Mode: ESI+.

MsmsSpectrum(Spectrum=1, Pepmass=120.0810, ChargeState="1+", MZ=[74.0600,91.0542,91.0633,93.0698,95.0490,103.0542,120.0808], abundance=[2,3,2,8,3,30,100], ann=["","C7H7+ loss of CH3N","","C7H9+ loss of HCN","","C8H7+ loss of NH3",""])
Composition C8H10N+; not identified further. Retention time: 3.4 min.

MsmsSpectrum(Spectrum=2, Pepmass=584.0896, ChargeState="1+", MZ=[69.0334,70.0651,84.0444,84.0807,86.0965,97.0284,110.0713,112.0873,113.0346,115.0869,120.0805,129.1022,176.9946,227.0659,274.9715,292.9818,307.0323,405.0094,452.5211,547.9607], abundance=[3,18,1,2,1,100,1,1,3,1,2,2,1,1,3,2,3,11,1,1], ann=["C4H5O+","","","","","C5H5O2+","","","C4H5N2O2+","","","","C5H6O5P+","C9H11N2O5+","C5H9O9P2+","","C9H12N2O8P+","C9H15N2O12P2+ loss of C6H13NO5","",""])
C15H24N2O17P2, [M+NH4]+: Uridine diphosphate glucose or an isomer (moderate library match). P(=O)(O)(OCC1OC(n2ccc(=O)[nH]c2=O)C(O)C1O)OP(=O)(O)OC1OC(CO)C(O)C(O)C1O. Class: Nucleosides, nucleotides, and analogues > Pyrimidine nucleotides. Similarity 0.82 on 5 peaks. Retention time: 3.4 min.

MsmsSpectrum(Spectrum=3, Pepmass=362.2174, ChargeState="1+", MZ=[55.0545,57.0336,59.9749,60.0810,67.0542,69.0336,70.0652,71.0491,81.0698,84.0444,85.0283,85.0649,86.0964,91.0679,93.0696,95.0855,109.0646,109.1011,110.8988,119.0854,121.1000,137.0961,139.0753,144.1017,145.0849,155.1064,165.0912,183.1016,201.1117,239.1275,265.0606,285.1338,362.2167], abundance=[3,3,2,16,7,3,11,3,5,2,83,2,6,2,4,53,2,11,2,3,2,24,8,3,2,5,24,5,7,14,2,2,100], ann=["","","","C3H10N+","C5H7+","","C4H8N+","","C6H9+","","C4H5O2+","","C5H12N+","","C7H9+","C7H11+","","C8H13+","","","","C9H13O+","C8H11O2+","C7H14NO2+","","C9H15O2+","C10H13O2+ loss of C7H19NO5","C10H15O3+ loss of C7H17NO4","C10H17O4+ loss of C7H15NO3","","","","C17H32NO7+ (precursor)"])
[M+H]+ of CAR 10:1;O3, C17H31NO7. Retention time: 3.5 min.

MsmsSpectrum(Spectrum=4, Pepmass=468.2822, ChargeState="1+", MZ=[55.0544,55.9160,70.0651,72.0806,75.9566,80.0799,84.0444,84.0807,86.0962,88.9126,98.0601,126.0550,130.0496,169.1334,195.1122,197.1282,272.1597,281.1658,294.1814,369.2116,393.2507,468.2812], abundance=[1,1,100,17,1,1,2,3,3,1,9,6,2,24,1,25,14,1,2,22,2,10], ann=["","","C4H8N+","C4H10N+","","","","","","","C5H8NO+","C6H8NO2+","","C9H17N2O+","","C10H17N2O2+","C12H22N3O4+ loss of C10H16N2O2","","","C17H29N4O5+ loss of C5H9NO","","C22H38N5O6+ (precursor)"])
Likely formula C22H37N5O6 ([M+H]+, ion C22H38N5O6+). Likely class: Polypeptides. Retention time: 3.5 min.
Chance of each structure for C22H37N5O6 [M+H]+: 20% CC(C)C(N)C(=O)N1CCCC1C(=O)N1CCCC1C(=O)NC(C(=O)NCC(=O)O)C(C)C (in silico); 80% something else

MsmsSpectrum(Spectrum=5, Pepmass=410.1051, ChargeState="1+", MZ=[61.0108,70.0651,76.0214,76.0392,84.0443,86.0965,88.0214,92.9829,102.0547,130.0498,136.0250,142.0323,154.0324,170.0270,172.0601,174.0215,191.0482,199.0535,217.0640,239.0512,259.0742,287.0688,307.0776,335.0735], abundance=[17,3,5,5,37,1,67,4,2,100,8,1,1,1,18,4,26,1,1,3,11,6,21,7], ann=["C2H5S+","","C2H6NS+","C2H6NO2+","C4H6NO+","","C3H6NS+","C2H5S2+","","C5H8NO3+","C4H10NS2+","","","","C7H10NO4+","C6H8NO3S+","","","","","C10H15N2O4S+ loss of C4H9NO3S","C11H15N2O5S+ loss of C3H9NO2S","C11H19N2O4S2+ loss of C3H5NO3","C12H19N2O5S2+ loss of C2H5NO2"])
Likely formula C14H23N3O7S2 ([M+H]+, ion C14H24N3O7S2+). Likely class: Carboxylic acids and derivatives. Retention time: 3.6 min.
Chance of each structure for C14H23N3O7S2 [M+H]+: 21% CSCSCC(NC(=O)CCC(NC(C)=O)C(=O)O)C(=O)NCC(=O)O (in silico); 8% CSCSCC(NC(=O)C(CCC(=O)O)NC(C)=O)C(=O)NCC(=O)O; 71% something else

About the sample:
Organism: Mus musculus
Acquired on: Q Exactive
Study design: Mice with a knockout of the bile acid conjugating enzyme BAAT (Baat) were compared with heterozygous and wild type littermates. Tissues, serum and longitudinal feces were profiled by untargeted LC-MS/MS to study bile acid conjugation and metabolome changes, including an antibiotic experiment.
This injection: genotype: wild type; material: liver; extract: 70% methanol
Dataset: BAAT knockout mouse metabolome
